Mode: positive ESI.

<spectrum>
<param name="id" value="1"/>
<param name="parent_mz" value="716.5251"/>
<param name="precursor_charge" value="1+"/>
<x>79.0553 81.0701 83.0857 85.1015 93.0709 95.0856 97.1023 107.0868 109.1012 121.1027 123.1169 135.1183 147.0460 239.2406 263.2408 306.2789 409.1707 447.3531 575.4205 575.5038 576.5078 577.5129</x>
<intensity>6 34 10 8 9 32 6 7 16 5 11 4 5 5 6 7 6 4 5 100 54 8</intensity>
<ion>"" "C6H9+" "C6H11+" "C6H13+" "C7H9+" "C7H11+" "C7H13+" "" "C8H13+" "" "C9H15+" "" "" "" "" "C20H36NO+" "" "" "" "C37H67O4+" "" ""</ion>
</spectrum>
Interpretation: phosphatidylethanolamine; PE 34:2; C39H74NO8P; [M+H]+. Retention time: 4.4 min.

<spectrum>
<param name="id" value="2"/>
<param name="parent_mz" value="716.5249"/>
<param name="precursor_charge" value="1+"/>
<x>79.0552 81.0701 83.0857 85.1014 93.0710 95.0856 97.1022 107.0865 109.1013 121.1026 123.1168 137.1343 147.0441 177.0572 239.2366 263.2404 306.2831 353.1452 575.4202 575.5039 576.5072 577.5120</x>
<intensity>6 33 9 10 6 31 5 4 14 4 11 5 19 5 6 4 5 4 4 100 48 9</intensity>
<ion>"C6H7+" "C6H9+" "C6H11+" "C6H13+" "C7H9+" "C7H11+" "C7H13+" "" "C8H13+" "" "C9H15+" "" "C9H7O2+" "" "C16H31O+" "" "" "" "" "C37H67O4+" "" ""</ion>
</spectrum>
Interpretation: Level 3: PE 34:2 | C39H74NO8P | [M+H]+. Sum composition; the individual chains are not resolved. Retention time: 4.5 min.

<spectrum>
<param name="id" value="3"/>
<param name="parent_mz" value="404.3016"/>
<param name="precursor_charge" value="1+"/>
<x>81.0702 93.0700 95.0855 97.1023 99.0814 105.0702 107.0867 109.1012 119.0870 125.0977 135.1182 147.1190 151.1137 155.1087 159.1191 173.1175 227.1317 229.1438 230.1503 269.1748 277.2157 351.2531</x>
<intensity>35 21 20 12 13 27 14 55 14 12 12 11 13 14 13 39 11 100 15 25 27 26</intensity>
<ion>"C6H9+" "C7H9+" "C7H11+" "" "C6H11O+" "C8H9+" "" "C8H13+" "" "" "" "" "" "" "" "C9H17O3+" "" "C12H21O4+" "" "" "C18H29O2+" "C21H35O4+"</ion>
</spectrum>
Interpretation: C21H42NO6+; most likely C21H38O6 as [M+NH4]+. No structure assigned. Retention time: 4.5 min.

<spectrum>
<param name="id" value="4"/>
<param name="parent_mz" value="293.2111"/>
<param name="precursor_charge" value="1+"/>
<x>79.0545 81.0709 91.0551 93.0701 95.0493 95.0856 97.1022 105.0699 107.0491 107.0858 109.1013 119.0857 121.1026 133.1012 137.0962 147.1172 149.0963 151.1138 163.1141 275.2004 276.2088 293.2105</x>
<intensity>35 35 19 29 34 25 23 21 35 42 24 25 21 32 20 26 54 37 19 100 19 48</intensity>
<ion>"C6H7+" "C6H9+" "C7H7+" "C7H9+" "C6H7O+" "C7H11+" "C7H13+" "C8H9+" "C7H7O+" "C8H11+" "C8H13+" "C9H11+" "" "C10H13+" "C9H13O+" "C11H15+" "C10H13O+" "" "" "C18H27O2+" "C18H28O2+•" "C18H29O3+ precursor"</ion>
</spectrum>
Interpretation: The ion is C18H29O3+. Retention time: 4.5 min.

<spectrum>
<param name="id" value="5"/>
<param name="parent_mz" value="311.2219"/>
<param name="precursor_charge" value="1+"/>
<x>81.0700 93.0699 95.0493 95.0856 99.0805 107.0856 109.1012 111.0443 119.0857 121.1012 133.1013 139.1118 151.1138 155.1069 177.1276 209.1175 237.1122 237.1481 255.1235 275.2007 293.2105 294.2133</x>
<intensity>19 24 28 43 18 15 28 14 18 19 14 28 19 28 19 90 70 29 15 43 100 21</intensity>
<ion>"C6H9+" "C7H9+" "C6H7O+" "C7H11+" "C6H11O+" "C8H11+" "C8H13+" "C6H7O2+" "C9H11+" "C9H13+" "C10H13+" "C9H15O+" "" "C9H15O2+" "C12H17O+" "C12H17O3+" "" "C14H21O3+" "" "C18H27O2+" "C18H29O3+" ""</ion>
</spectrum>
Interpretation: The ion is C18H31O4+. Likely class: Fatty Acyls. Retention time: 4.6 min.

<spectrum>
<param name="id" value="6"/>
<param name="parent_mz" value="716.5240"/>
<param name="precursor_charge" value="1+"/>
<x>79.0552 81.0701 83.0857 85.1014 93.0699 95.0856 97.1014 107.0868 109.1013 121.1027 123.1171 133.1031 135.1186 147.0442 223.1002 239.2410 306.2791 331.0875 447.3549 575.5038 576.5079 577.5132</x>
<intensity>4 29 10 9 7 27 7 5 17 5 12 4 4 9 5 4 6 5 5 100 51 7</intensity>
<ion>"C6H7+" "C6H9+" "C6H11+" "C6H13+" "C7H9+" "C7H11+" "C7H13+" "" "C8H13+" "" "C9H15+" "" "" "C9H7O2+" "" "" "C20H36NO+" "" "" "C37H67O4+" "" ""</ion>
</spectrum>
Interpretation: phosphatidylethanolamine; PE 34:2; C39H74NO8P; [M+H]+. Retention time: 4.6 min.

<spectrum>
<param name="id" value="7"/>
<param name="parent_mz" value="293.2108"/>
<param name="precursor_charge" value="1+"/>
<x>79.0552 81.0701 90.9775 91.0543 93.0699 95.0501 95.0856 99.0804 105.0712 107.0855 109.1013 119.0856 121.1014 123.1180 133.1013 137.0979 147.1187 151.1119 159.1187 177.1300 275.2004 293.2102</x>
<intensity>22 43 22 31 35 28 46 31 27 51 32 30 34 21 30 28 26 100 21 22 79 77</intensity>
<ion>"C6H7+" "C6H9+" "" "C7H7+" "C7H9+" "C6H7O+" "C7H11+" "C6H11O+" "" "C8H11+" "C8H13+" "C9H11+" "C9H13+" "" "C10H13+" "" "" "C10H15O+" "" "" "C18H27O2+" "C18H29O3+ precursor"</ion>
</spectrum>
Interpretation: The ion is C18H29O3+. Likely class: Fatty Acyls. Retention time: 4.6 min.

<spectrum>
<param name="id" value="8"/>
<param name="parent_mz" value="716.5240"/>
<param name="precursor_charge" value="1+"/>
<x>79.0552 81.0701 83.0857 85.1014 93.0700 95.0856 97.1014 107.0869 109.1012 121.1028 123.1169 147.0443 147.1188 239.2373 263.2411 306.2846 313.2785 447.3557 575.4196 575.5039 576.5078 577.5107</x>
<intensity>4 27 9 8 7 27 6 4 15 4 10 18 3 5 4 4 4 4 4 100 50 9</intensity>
<ion>"C6H7+" "C6H9+" "C6H11+" "C6H13+" "C7H9+" "C7H11+" "C7H13+" "" "C8H13+" "" "C9H15+" "C9H7O2+" "" "C16H31O+" "" "" "" "" "" "C37H67O4+" "" ""</ion>
</spectrum>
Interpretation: Fragments are those of a phosphatidylethanolamine. Mass fits PE 34:2, C39H74NO8P, as [M+H]+. Sum composition; the individual chains are not resolved. Retention time: 4.7 min.

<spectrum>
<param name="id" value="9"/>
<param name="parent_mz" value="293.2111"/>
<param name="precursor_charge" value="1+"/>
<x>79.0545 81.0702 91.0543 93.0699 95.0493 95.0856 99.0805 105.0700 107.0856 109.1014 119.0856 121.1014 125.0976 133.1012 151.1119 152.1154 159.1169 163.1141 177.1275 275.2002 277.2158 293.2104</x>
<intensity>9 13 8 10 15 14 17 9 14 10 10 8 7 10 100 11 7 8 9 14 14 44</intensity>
<ion>"C6H7+" "C6H9+" "C7H7+" "C7H9+" "C6H7O+" "C7H11+" "C6H11O+" "C8H9+" "C8H11+" "C8H13+" "C9H11+" "C9H13+" "" "C10H13+" "C10H15O+" "" "C12H15+" "" "C12H17O+" "C18H27O2+" "" "C18H29O3+ precursor"</ion>
</spectrum>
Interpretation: The ion is C18H29O3+. Retention time: 4.7 min.

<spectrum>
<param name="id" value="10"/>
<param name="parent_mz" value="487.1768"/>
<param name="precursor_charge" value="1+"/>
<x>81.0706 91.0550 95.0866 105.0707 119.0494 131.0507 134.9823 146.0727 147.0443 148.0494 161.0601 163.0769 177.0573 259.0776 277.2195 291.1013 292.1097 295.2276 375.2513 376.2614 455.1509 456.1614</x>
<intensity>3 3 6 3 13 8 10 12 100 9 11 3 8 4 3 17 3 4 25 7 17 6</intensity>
<ion>"" "" "" "" "C8H7O+" "" "" "C10H10O+•" "C9H7O2+" "" "C10H9O2+" "" "" "" "" "C19H15O3+" "" "" "" "" "C28H23O6+" ""</ion>
</spectrum>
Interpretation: The ion is C29H27O7+. Retention time: 4.7 min.

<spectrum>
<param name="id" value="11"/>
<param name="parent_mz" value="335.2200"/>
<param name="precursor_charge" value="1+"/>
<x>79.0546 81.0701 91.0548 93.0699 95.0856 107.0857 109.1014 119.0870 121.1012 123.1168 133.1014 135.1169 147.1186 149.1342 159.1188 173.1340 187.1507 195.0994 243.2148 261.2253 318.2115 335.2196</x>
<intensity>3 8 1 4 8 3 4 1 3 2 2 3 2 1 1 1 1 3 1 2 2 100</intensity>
<ion>"C6H7+" "C6H9+" "C7H7+" "C7H9+" "C7H11+" "C8H11+" "C8H13+" "" "C9H13+" "C9H15+" "C10H13+" "C10H15+" "" "" "" "" "" "C9H16NaO3+" "" "" "" "C18H32NaO4+ precursor"</ion>
</spectrum>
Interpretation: C18H32NaO4+; most likely C18H32O4 as [M+Na]+. No structure assigned. Retention time: 4.8 min.

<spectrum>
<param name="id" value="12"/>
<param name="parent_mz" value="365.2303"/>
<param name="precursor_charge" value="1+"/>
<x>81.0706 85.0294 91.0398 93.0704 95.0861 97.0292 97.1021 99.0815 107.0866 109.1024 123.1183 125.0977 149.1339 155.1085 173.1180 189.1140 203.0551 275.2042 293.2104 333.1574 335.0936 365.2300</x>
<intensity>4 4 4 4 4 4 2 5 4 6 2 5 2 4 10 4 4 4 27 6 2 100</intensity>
<ion>"C6H9+" "C4H5O2+" "C3H7O3+" "C7H9+" "C7H11+" "C5H5O2+" "C7H13+" "" "C8H11+" "" "" "" "" "" "C9H17O3+" "" "" "" "" "" "" "C19H34NaO5+ precursor"</ion>
</spectrum>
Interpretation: C19H34NaO5+; most likely C19H34O5 as [M+Na]+. No structure assigned. Another ion of the same compound would help confirm this. Retention time: 4.8 min.

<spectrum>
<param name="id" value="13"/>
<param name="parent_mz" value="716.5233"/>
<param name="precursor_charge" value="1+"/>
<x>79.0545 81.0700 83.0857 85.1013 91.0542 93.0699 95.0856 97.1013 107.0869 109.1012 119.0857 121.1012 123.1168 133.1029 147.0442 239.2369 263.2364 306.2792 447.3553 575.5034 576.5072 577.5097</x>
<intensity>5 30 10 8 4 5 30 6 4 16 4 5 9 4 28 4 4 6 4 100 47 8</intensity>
<ion>"C6H7+" "C6H9+" "C6H11+" "C6H13+" "C7H7+" "C7H9+" "C7H11+" "C7H13+" "" "C8H13+" "" "C9H13+" "C9H15+" "" "C9H7O2+" "" "C18H31O+" "C20H36NO+" "" "C37H67O4+" "" ""</ion>
</spectrum>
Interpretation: Level 3: PE 34:2 | C39H74NO8P | [M+H]+. Retention time: 4.8 min.

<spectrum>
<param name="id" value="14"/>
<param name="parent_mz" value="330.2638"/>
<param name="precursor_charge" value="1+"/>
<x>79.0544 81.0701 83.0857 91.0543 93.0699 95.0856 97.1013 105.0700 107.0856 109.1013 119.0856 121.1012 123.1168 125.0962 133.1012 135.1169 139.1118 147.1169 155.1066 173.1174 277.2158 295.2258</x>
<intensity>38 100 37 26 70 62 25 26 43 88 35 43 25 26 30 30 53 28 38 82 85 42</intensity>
<ion>"C6H7+" "C6H9+" "C6H11+" "C7H7+" "C7H9+" "C7H11+" "C7H13+" "C8H9+" "C8H11+" "C8H13+" "C9H11+" "C9H13+" "C9H15+" "C8H13O+" "C10H13+" "C10H15+" "C9H15O+" "C11H15+" "C9H15O2+" "C9H17O3+" "C18H29O2+" "C18H31O3+"</ion>
</spectrum>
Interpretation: C18H36NO4+; most likely C18H32O4 as [M+NH4]+. No structure assigned. Retention time: 4.9 min.

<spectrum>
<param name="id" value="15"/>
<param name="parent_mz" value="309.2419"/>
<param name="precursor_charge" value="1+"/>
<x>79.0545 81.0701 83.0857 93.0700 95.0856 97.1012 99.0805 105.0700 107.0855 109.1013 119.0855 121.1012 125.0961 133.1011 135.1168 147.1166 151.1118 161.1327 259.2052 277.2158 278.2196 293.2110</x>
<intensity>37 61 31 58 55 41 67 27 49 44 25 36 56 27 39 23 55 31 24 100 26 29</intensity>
<ion>"C6H7+" "C6H9+" "C6H11+" "C7H9+" "C7H11+" "C7H13+" "C6H11O+" "C8H9+" "C8H11+" "C8H13+" "C9H11+" "C9H13+" "C8H13O+" "C10H13+" "C10H15+" "C11H15+" "C10H15O+" "C12H17+" "C18H27O+" "C18H29O2+" "" "C18H29O3+"</ion>
</spectrum>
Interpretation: The ion is C19H33O3+. Retention time: 4.9 min.

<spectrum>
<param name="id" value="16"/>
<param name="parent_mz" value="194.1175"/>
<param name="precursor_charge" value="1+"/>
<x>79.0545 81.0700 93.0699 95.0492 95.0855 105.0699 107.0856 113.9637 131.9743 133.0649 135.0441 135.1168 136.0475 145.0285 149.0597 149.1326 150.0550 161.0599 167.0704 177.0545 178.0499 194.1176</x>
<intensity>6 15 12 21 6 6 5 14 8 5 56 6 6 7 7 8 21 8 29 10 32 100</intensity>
<ion>"C6H7+" "C6H9+" "C7H9+" "C6H7O+" "C7H11+" "C8H9+" "C8H11+" "" "" "C9H9O+" "C8H7O2+" "C10H15+" "" "" "C9H9O2+" "" "C8H8NO2+" "" "" "" "" "C11H16NO2+ precursor"</ion>
</spectrum>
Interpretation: The ion is C11H16NO2+. Retention time: 5.0 min.

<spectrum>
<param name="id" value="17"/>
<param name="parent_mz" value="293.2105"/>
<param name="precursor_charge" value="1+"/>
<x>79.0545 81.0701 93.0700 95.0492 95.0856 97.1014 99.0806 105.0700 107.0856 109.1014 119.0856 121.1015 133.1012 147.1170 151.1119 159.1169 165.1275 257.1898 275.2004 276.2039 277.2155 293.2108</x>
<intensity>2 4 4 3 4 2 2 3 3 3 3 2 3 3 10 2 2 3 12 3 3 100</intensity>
<ion>"C6H7+" "C6H9+" "C7H9+" "C6H7O+" "C7H11+" "C7H13+" "C6H11O+" "C8H9+" "C8H11+" "C8H13+" "C9H11+" "C9H13+" "C10H13+" "C11H15+" "C10H15O+" "C12H15+" "C11H17O+" "C18H25O+" "C18H27O2+" "" "" "C18H29O3+ precursor"</ion>
</spectrum>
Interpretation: The ion is C18H29O3+. Likely class: Fatty Acyls. Retention time: 5.0 min.

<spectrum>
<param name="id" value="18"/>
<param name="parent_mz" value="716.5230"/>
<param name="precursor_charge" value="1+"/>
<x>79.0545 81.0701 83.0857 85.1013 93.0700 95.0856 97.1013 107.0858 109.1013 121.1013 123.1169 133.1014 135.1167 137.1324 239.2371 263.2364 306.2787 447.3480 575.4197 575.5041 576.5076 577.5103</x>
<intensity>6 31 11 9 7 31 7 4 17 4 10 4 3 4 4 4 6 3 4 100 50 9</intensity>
<ion>"C6H7+" "C6H9+" "C6H11+" "C6H13+" "C7H9+" "C7H11+" "C7H13+" "C8H11+" "C8H13+" "C9H13+" "C9H15+" "" "" "C10H17+" "C16H31O+" "" "C20H36NO+" "" "" "C37H67O4+" "" ""</ion>
</spectrum>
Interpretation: [M+H]+ of PE 34:2, C39H74NO8P (rule-based lipid annotation). Only the total of carbons and double bonds is known. Retention time: 5.0 min.

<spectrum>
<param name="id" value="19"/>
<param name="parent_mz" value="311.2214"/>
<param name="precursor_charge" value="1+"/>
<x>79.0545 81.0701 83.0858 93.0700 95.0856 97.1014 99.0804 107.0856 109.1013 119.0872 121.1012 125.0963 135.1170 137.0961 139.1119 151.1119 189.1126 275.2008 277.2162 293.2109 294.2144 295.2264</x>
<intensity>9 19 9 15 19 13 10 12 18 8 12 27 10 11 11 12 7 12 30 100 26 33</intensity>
<ion>"C6H7+" "C6H9+" "C6H11+" "C7H9+" "C7H11+" "C7H13+" "C6H11O+" "C8H11+" "C8H13+" "" "C9H13+" "C8H13O+" "C10H15+" "C9H13O+" "C9H15O+" "C10H15O+" "C9H17O4+" "C18H27O2+" "" "C18H29O3+" "" ""</ion>
</spectrum>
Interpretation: The ion is C18H31O4+. Retention time: 5.0 min.

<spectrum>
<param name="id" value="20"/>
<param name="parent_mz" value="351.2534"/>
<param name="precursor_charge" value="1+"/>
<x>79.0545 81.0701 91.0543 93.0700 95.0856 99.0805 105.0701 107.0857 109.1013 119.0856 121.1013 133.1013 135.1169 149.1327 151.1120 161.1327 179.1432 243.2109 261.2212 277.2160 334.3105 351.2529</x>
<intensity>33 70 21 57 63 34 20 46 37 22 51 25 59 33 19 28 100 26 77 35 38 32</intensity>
<ion>"C6H7+" "C6H9+" "C7H7+" "C7H9+" "C7H11+" "C6H11O+" "C8H9+" "C8H11+" "C8H13+" "C9H11+" "C9H13+" "C10H13+" "C10H15+" "C11H17+" "C10H15O+" "C12H17+" "C12H19O+" "C18H27+" "C18H29O+" "C18H29O2+" "" "C21H35O4+ precursor"</ion>
</spectrum>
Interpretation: The ion is C21H35O4+. Retention time: 5.1 min.

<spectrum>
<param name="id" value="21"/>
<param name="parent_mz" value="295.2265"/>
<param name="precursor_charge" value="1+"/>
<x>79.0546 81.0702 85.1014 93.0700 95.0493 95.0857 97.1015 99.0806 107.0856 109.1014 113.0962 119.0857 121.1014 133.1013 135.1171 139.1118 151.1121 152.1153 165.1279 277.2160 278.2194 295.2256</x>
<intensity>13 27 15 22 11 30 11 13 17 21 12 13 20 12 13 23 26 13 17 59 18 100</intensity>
<ion>"C6H7+" "C6H9+" "C6H13+" "C7H9+" "C6H7O+" "C7H11+" "C7H13+" "C6H11O+" "C8H11+" "C8H13+" "C7H13O+" "C9H11+" "C9H13+" "C10H13+" "C10H15+" "C9H15O+" "C10H15O+" "" "C11H17O+" "C18H29O2+" "" "C18H31O3+ precursor"</ion>
</spectrum>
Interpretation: The ion is C18H31O3+. May be an in-source fragment. Retention time: 5.1 min.

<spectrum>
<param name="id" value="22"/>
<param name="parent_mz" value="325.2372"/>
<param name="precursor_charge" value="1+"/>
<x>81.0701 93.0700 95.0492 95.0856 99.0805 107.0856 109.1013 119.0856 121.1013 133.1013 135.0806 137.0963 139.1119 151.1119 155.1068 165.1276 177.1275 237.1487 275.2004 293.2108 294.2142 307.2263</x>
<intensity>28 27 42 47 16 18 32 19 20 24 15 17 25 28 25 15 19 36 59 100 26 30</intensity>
<ion>"C6H9+" "C7H9+" "C6H7O+" "C7H11+" "C6H11O+" "C8H11+" "C8H13+" "C9H11+" "C9H13+" "C10H13+" "C9H11O+" "C9H13O+" "C9H15O+" "C10H15O+" "C9H15O2+" "C11H17O+" "C12H17O+" "C14H21O3+" "C18H27O2+" "C18H29O3+" "" "C19H31O3+"</ion>
</spectrum>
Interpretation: C19H33O4+; most likely C19H32O4 as [M+H]+. No structure assigned. Likely class: Fatty Acyls. Retention time: 5.1 min.

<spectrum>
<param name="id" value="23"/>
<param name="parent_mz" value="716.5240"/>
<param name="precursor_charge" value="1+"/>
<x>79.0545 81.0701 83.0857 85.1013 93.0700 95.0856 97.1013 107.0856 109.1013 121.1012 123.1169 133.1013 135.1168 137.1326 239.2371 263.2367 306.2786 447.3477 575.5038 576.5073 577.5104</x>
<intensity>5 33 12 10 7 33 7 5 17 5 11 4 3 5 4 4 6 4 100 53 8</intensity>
<ion>"C6H7+" "C6H9+" "C6H11+" "C6H13+" "C7H9+" "C7H11+" "C7H13+" "C8H11+" "C8H13+" "C9H13+" "C9H15+" "C10H13+" "" "C10H17+" "C16H31O+" "C18H31O+" "C20H36NO+" "" "C37H67O4+" "" ""</ion>
</spectrum>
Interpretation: Fragments are those of a phosphatidylethanolamine. Mass fits PE 34:2, C39H74NO8P, as [M+H]+. Sum composition; the individual chains are not resolved. Retention time: 5.1 min.

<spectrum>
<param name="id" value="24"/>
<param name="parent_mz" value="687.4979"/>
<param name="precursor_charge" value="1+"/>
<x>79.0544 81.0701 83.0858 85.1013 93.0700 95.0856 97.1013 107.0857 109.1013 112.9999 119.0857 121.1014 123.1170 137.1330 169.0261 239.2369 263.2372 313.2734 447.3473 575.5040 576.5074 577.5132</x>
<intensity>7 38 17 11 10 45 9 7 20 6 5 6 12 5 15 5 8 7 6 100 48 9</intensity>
<ion>"C6H7+" "C6H9+" "C6H11+" "C6H13+" "C7H9+" "C7H11+" "C7H13+" "C8H11+" "C8H13+" "CH6O4P+" "C9H11+" "C9H13+" "C9H15+" "C10H17+" "C4H10O5P+" "C16H31O+" "C18H31O+" "C19H37O3+" "C28H47O4+" "C37H67O4+" "" ""</ion>
</spectrum>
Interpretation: C38H72O8P+; most likely C38H71O8P as [M+H]+. No structure assigned. Likely class: Glycerophospholipids. Retention time: 5.1 min.
Candidates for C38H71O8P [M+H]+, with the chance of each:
  CCCCCC=CCC=CCCCCCCCC(=O)OC(COC(=O)CCCCCCCCCCCCCCC)COP(=O)(O)OC (30%)
  CCCCCC=CCC=CCCCCCCCC(=O)OCC(COP(=O)(O)OC)OC(=O)CCCCCCCCCCCCCCC (in silico) (5%)
  other (65%)

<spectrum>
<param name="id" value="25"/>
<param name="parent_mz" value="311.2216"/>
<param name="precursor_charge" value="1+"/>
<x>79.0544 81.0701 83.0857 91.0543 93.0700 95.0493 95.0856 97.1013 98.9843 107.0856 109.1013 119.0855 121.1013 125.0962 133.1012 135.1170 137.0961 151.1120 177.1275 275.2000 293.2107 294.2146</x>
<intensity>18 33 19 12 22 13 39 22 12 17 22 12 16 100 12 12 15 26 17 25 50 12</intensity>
<ion>"C6H7+" "C6H9+" "C6H11+" "C7H7+" "C7H9+" "C6H7O+" "C7H11+" "C7H13+" "" "C8H11+" "C8H13+" "C9H11+" "C9H13+" "C8H13O+" "C10H13+" "C10H15+" "C9H13O+" "C10H15O+" "C12H17O+" "C18H27O2+" "C18H29O3+" ""</ion>
</spectrum>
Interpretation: The ion is C18H31O4+. Retention time: 5.2 min.

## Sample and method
Organism: Zea mays
Instrument: Q-Exactive
Preparation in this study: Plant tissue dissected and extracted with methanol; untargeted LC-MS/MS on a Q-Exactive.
Sample: extract: methanol; material: corn plant tissue; treatment: untreated control
Project: Corn-Bacillus Interaction V
Accession: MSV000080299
